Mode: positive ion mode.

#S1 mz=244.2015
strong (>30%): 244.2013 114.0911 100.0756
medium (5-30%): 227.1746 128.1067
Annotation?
Ion formula C12H26N3O2+; adduct and structure open. Retention 3.6 min.
Assigned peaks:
  244.2013 C12H26N3O2+ precursor
  227.1746 C12H23N2O2+
  128.1067 C7H14NO+
  114.0911 C6H12NO+
  100.0756 C5H10NO+

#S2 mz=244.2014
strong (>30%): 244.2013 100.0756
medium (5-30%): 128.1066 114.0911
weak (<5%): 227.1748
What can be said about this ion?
Ion C12H26N3O2+, likely [M+H]+ of C12H25N3O2; structure open. Likely class: Carboxylic acids and derivatives. Retention 3.5 min.
Assigned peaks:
  244.2013 C12H26N3O2+ precursor
  227.1748 C12H23N2O2+
  128.1066 C7H14NO+
  114.0911 C6H12NO+
  100.0756 C5H10NO+
Structure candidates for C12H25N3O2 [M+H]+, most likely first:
  CCC(=O)NCCCCNCCCNC(C)=O (in silico) (11%)
  CCC(=O)NCCCNCCCCNC(C)=O (in silico) (5%)
  not listed (84%)

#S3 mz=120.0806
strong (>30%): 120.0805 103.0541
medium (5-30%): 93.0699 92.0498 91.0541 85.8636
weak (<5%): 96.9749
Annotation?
Ion formula C8H10N+; adduct and structure open. Retention 3.6 min.
Assigned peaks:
  120.0805 C8H10N+ precursor
  103.0541 C8H7+
  93.0699 C7H9+
  92.0498 C6H6N+
  91.0541 C7H7+

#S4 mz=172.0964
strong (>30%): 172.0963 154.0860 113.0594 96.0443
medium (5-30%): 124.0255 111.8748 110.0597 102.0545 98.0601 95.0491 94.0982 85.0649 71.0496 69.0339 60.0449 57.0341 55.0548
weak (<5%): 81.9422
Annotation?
Ion formula C8H14NO3+; adduct and structure open. Retention 3.7 min.
Assigned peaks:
  172.0963 C8H14NO3+ precursor
  154.0860 C8H12NO2+
  113.0594 C6H9O2+
  110.0597 C6H8NO+
  102.0545 C4H8NO2+
  98.0601 C5H8NO+
  96.0443 C5H6NO+
  95.0491 C6H7O+
  85.0649 C5H9O+
  71.0496 C4H7O+
  69.0339 C4H5O+
  60.0449 C2H6NO+
  57.0341 C3H5O+
  55.0548 C4H7+

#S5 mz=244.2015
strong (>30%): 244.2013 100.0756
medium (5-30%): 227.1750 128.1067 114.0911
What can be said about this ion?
Ion C12H26N3O2+, likely [M+H]+ of C12H25N3O2; structure open. Retention 3.4 min.
Assigned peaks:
  244.2013 C12H26N3O2+ precursor
  227.1750 C12H23N2O2+
  128.1067 C7H14NO+
  114.0911 C6H12NO+
  100.0756 C5H10NO+
Structure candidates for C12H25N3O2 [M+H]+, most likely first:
  CCC(=O)NCCCCNCCCNC(C)=O (in silico) (11%)
  CCC(=O)NCCCNCCCCNC(C)=O (in silico) (5%)
  not listed (84%)

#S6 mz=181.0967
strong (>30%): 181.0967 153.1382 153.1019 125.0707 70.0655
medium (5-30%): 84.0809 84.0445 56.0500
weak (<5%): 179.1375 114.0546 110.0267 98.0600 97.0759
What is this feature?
Ion formula C9H13N2O2+; adduct and structure open. Retention 3.6 min.
Assigned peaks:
  181.0967 C9H13N2O2+ precursor
  153.1019 C8H13N2O+
  125.0707 C6H9N2O+
  84.0809 C5H10N+
  84.0445 C4H6NO+
  70.0655 C4H8N+
  56.0500 C3H6N+
Structure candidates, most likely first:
  O=C1NC(CCO)C(=O)N2CCCC12 as [M+H-H2O]+ (6%)
  CC=C1NC(=O)C2CCCN2C1=O as [M+H]+ (6%)
  not listed (88%)

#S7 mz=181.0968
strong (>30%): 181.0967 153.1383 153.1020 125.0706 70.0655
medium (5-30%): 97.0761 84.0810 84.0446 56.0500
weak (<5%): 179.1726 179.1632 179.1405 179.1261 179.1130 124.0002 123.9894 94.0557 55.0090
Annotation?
Ion formula C9H13N2O2+; adduct and structure open. Retention 3.4 min.
Assigned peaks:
  181.0967 C9H13N2O2+ precursor
  153.1020 C8H13N2O+
  125.0706 C6H9N2O+
  97.0761 C5H9N2+
  84.0810 C5H10N+
  84.0446 C4H6NO+
  70.0655 C4H8N+
  56.0500 C3H6N+
Structure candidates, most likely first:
  O=C1NC(CCO)C(=O)N2CCCC12 as [M+H-H2O]+ (11%)
  CC=C1NC(=O)C2CCCN2C1=O as [M+H]+ (10%)
  not listed (79%)

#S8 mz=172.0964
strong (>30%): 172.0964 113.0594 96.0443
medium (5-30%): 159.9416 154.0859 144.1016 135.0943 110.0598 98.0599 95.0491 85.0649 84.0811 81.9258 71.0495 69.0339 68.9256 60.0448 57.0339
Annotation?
Ion formula C8H14NO3+; adduct and structure open. Retention 3.6 min.
Assigned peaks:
  172.0964 C8H14NO3+ precursor
  154.0859 C8H12NO2+
  144.1016 C7H14NO2+
  113.0594 C6H9O2+
  110.0598 C6H8NO+
  98.0599 C5H8NO+
  96.0443 C5H6NO+
  95.0491 C6H7O+
  85.0649 C5H9O+
  84.0811 C5H10N+
  71.0495 C4H7O+
  69.0339 C4H5O+
  60.0448 C2H6NO+
  57.0339 C3H5O+

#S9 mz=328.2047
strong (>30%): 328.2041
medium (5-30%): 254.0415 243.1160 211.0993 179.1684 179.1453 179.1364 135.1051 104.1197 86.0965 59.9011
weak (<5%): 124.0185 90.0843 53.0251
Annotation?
Unassigned. Retention 3.7 min.

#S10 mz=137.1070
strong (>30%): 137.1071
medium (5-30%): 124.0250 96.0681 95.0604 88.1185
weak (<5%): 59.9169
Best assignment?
Ion C8H13N2+, likely [M+H]+ of C8H12N2; structure open. Retention 3.7 min.
Assigned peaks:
  137.1071 C8H13N2+ precursor
  95.0604 C5H7N2+

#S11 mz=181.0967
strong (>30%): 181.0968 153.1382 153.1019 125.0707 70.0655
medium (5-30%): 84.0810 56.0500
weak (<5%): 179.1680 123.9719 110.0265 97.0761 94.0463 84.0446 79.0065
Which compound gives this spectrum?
Ion formula C9H13N2O2+; adduct and structure open. Retention 3.5 min.
Assigned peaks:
  181.0968 C9H13N2O2+ precursor
  153.1019 C8H13N2O+
  125.0707 C6H9N2O+
  84.0810 C5H10N+
  84.0446 C4H6NO+
  70.0655 C4H8N+
  56.0500 C3H6N+
Structure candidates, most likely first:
  O=C1NC(CCO)C(=O)N2CCCC12 as [M+H-H2O]+ (12%)
  CC=C1NC(=O)C2CCCN2C1=O as [M+H]+ (10%)
  not listed (78%)

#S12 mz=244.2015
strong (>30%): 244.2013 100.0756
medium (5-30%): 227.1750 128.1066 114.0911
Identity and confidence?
Ion C12H26N3O2+, likely [M+H]+ of C12H25N3O2; structure open. Retention 3.4 min.
Assigned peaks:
  244.2013 C12H26N3O2+ precursor
  227.1750 C12H23N2O2+
  128.1066 C7H14NO+
  114.0911 C6H12NO+
  100.0756 C5H10NO+
Structure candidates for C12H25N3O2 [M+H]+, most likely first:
  CCC(=O)NCCCCNCCCNC(C)=O (in silico) (11%)
  CCC(=O)NCCCNCCCCNC(C)=O (in silico) (5%)
  not listed (84%)

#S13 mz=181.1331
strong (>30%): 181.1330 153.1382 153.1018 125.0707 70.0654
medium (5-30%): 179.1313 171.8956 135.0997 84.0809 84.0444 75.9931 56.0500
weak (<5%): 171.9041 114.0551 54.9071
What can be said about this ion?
Ion formula C10H17N2O+; adduct and structure open. Retention 3.4 min.
Assigned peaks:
  153.1382 C9H17N2+
  153.1018 C8H13N2O+
  125.0707 C6H9N2O+
  84.0809 C5H10N+
  84.0444 C4H6NO+
  70.0654 C4H8N+
  56.0500 C3H6N+

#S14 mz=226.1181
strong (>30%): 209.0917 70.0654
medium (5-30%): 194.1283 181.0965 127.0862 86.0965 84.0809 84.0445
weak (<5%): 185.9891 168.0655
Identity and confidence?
Ion formula C10H16N3O3+; adduct and structure open. Retention 3.7 min.
Assigned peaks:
  209.0917 C10H13N2O3+
  181.0965 C9H13N2O2+
  168.0655 C8H10NO3+
  127.0862 C6H11N2O+
  86.0965 C5H12N+
  84.0809 C5H10N+
  84.0445 C4H6NO+
  70.0654 C4H8N+
Structure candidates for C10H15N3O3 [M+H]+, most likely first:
  NC(=O)CCC1NC(=O)C2CCCN2C1=O (in silico) (10%)
  5-oxo-N-(pyrrolidine-2-carbonyl)pyrrolidine-2-carboxamide, O=C1CCC(C(=O)NC(=O)C2CCCN2)N1 (5%)
  not listed (85%)

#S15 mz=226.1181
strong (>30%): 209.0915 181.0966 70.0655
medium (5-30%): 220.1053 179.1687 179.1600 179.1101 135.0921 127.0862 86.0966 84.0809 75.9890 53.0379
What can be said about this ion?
Ion formula C10H16N3O3+; adduct and structure open. Retention 3.6 min.
Assigned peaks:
  209.0915 C10H13N2O3+
  181.0966 C9H13N2O2+
  135.0921 C8H11N2+
  127.0862 C6H11N2O+
  86.0966 C5H12N+
  84.0809 C5H10N+
  70.0655 C4H8N+
  53.0379 C4H5+
Structure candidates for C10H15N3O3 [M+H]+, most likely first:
  NC(=O)CCC1NC(=O)C2CCCN2C1=O (in silico) (10%)
  5-oxo-N-(pyrrolidine-2-carbonyl)pyrrolidine-2-carboxamide, O=C1CCC(C(=O)NC(=O)C2CCCN2)N1 (5%)
  not listed (85%)

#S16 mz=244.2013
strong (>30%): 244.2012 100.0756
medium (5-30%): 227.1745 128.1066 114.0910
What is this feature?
Ion C12H26N3O2+, likely [M+H]+ of C12H25N3O2; structure open. Retention 3.6 min.
Assigned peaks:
  244.2012 C12H26N3O2+ precursor
  227.1745 C12H23N2O2+
  128.1066 C7H14NO+
  114.0910 C6H12NO+
  100.0756 C5H10NO+
Structure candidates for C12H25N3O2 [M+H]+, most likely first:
  CCC(=O)NCCCCNCCCNC(C)=O (in silico) (11%)
  CCC(=O)NCCCNCCCCNC(C)=O (in silico) (5%)
  not listed (84%)

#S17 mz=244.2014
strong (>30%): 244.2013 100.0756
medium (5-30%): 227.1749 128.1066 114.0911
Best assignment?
Ion C12H26N3O2+, likely [M+H]+ of C12H25N3O2; structure open. Retention 3.5 min.
Assigned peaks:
  244.2013 C12H26N3O2+ precursor
  227.1749 C12H23N2O2+
  128.1066 C7H14NO+
  114.0911 C6H12NO+
  100.0756 C5H10NO+
Structure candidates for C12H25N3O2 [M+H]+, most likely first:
  CCC(=O)NCCCCNCCCNC(C)=O (in silico) (11%)
  CCC(=O)NCCCNCCCCNC(C)=O (in silico) (5%)
  not listed (84%)

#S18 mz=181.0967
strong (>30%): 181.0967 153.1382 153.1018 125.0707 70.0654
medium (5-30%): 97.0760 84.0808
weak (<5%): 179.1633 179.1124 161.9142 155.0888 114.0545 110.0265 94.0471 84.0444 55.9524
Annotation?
Ion formula C9H13N2O2+; adduct and structure open. Retention 3.5 min.
Assigned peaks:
  181.0967 C9H13N2O2+ precursor
  153.1018 C8H13N2O+
  125.0707 C6H9N2O+
  97.0760 C5H9N2+
  84.0808 C5H10N+
  70.0654 C4H8N+
Structure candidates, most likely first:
  O=C1NC(CCO)C(=O)N2CCCC12 as [M+H-H2O]+ (11%)
  CC=C1NC(=O)C2CCCN2C1=O as [M+H]+ (10%)
  not listed (79%)

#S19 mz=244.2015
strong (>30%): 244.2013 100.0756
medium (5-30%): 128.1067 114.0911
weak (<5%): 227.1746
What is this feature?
Ion C12H26N3O2+, likely [M+H]+ of C12H25N3O2; structure open. Retention 3.4 min.
Assigned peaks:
  244.2013 C12H26N3O2+ precursor
  227.1746 C12H23N2O2+
  128.1067 C7H14NO+
  114.0911 C6H12NO+
  100.0756 C5H10NO+
Structure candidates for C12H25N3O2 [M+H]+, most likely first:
  CCC(=O)NCCCCNCCCNC(C)=O (in silico) (11%)
  CCC(=O)NCCCNCCCCNC(C)=O (in silico) (5%)
  not listed (84%)

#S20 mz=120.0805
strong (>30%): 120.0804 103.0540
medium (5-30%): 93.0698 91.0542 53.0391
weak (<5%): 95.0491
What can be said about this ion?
Neutral formula C8H11NO ([M+H-H2O]+); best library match Phenylethanolamine, SMILES NCC(O)c1ccccc1. Retention 3.7 min.
Assigned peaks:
  120.0804 C8H10N+ precursor
  103.0540 C8H7+
  93.0698 C7H9+
  91.0542 C7H7+ benzyl/tropylium
  53.0391 C4H5+

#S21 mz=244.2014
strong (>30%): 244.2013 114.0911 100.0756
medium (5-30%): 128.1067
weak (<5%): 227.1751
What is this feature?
Ion C12H26N3O2+, likely [M+H]+ of C12H25N3O2; structure open. Retention 3.6 min.
Assigned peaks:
  244.2013 C12H26N3O2+ precursor
  227.1751 C12H23N2O2+
  128.1067 C7H14NO+
  114.0911 C6H12NO+
  100.0756 C5H10NO+
Structure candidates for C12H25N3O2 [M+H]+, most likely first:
  CCC(=O)NCCCCNCCCNC(C)=O (in silico) (11%)
  CCC(=O)NCCCNCCCCNC(C)=O (in silico) (5%)
  not listed (84%)

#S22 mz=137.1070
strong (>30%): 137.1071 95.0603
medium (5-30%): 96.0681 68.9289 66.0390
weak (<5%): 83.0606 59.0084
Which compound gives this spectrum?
Ion C8H13N2+, likely [M+H]+ of C8H12N2; structure open. Retention 3.7 min.
Assigned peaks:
  137.1071 C8H13N2+ precursor
  95.0603 C5H7N2+
  83.0606 C4H7N2+

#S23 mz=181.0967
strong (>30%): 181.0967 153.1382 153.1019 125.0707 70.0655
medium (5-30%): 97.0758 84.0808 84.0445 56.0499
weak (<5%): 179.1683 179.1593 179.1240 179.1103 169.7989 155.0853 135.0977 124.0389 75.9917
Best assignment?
Ion formula C9H13N2O2+; adduct and structure open. Retention 3.7 min.
Assigned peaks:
  181.0967 C9H13N2O2+ precursor
  153.1019 C8H13N2O+
  125.0707 C6H9N2O+
  124.0389 C6H6NO2+
  97.0758 C5H9N2+
  84.0808 C5H10N+
  84.0445 C4H6NO+
  70.0655 C4H8N+
  56.0499 C3H6N+
Structure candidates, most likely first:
  O=C1NC(CCO)C(=O)N2CCCC12 as [M+H-H2O]+ (6%)
  CC=C1NC(=O)C2CCCN2C1=O as [M+H]+ (6%)
  not listed (88%)

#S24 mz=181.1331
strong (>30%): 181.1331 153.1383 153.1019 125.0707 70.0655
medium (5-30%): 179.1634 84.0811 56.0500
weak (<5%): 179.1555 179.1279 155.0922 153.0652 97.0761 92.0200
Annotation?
Ion formula C10H17N2O+; adduct and structure open. Retention 3.4 min.
Assigned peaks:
  181.1331 C10H17N2O+ precursor
  153.1383 C9H17N2+
  153.1019 C8H13N2O+
  125.0707 C6H9N2O+
  84.0811 C5H10N+
  70.0655 C4H8N+
  56.0500 C3H6N+

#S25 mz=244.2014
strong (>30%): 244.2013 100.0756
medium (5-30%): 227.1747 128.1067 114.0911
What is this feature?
Ion C12H26N3O2+, likely [M+H]+ of C12H25N3O2; structure open. Likely class: Carboxylic acids and derivatives. Retention 3.6 min.
Assigned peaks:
  244.2013 C12H26N3O2+ precursor
  227.1747 C12H23N2O2+
  128.1067 C7H14NO+
  114.0911 C6H12NO+
  100.0756 C5H10NO+
Structure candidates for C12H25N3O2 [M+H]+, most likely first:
  CCC(=O)NCCCCNCCCNC(C)=O (in silico) (11%)
  CCC(=O)NCCCNCCCCNC(C)=O (in silico) (5%)
  not listed (84%)

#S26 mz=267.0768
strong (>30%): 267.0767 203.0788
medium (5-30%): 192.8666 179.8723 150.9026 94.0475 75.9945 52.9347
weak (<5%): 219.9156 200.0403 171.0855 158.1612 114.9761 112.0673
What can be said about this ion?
Unknown. Retention 3.7 min.

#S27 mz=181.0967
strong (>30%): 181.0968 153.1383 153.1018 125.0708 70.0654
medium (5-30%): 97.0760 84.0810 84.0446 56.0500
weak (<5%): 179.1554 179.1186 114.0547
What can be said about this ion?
Ion formula C9H13N2O2+; adduct and structure open. Retention 3.6 min.
Assigned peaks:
  181.0968 C9H13N2O2+ precursor
  153.1018 C8H13N2O+
  125.0708 C6H9N2O+
  97.0760 C5H9N2+
  84.0810 C5H10N+
  84.0446 C4H6NO+
  70.0654 C4H8N+
  56.0500 C3H6N+
Structure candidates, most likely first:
  O=C1NC(CCO)C(=O)N2CCCC12 as [M+H-H2O]+ (12%)
  CC=C1NC(=O)C2CCCN2C1=O as [M+H]+ (10%)
  not listed (78%)

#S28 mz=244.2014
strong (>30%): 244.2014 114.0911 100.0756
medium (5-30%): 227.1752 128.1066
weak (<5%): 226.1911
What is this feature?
Ion formula C12H26N3O2+; adduct and structure open. Retention 3.7 min.
Assigned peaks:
  244.2014 C12H26N3O2+ precursor
  227.1752 C12H23N2O2+
  128.1066 C7H14NO+
  114.0911 C6H12NO+
  100.0756 C5H10NO+

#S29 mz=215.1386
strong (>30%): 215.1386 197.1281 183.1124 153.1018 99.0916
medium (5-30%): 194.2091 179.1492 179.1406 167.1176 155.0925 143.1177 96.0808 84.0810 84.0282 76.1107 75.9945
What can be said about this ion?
Ion C10H19N2O3+, likely [M+H]+ of C10H18N2O3; structure open. Retention 3.7 min.
Assigned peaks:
  215.1386 C10H19N2O3+ precursor
  197.1281 C10H17N2O2+
  183.1124 C9H15N2O2+
  167.1176 C9H15N2O+
  153.1018 C8H13N2O+
  143.1177 C7H15N2O+
  99.0916 C5H11N2+
  96.0808 C6H10N+
  84.0810 C5H10N+

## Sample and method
Method: positive ionization, MS/MS, C18 HPLC-HRMS
Run type: pooled QC
Study: Comparative metabolomics with Metaboseek reveals functions of peroxisomal alpha-oxidation in C. elegans
Keywords: metabolomics, C. elegans, alpha-oxidation, beta-oxidation, peroxisome, comparative
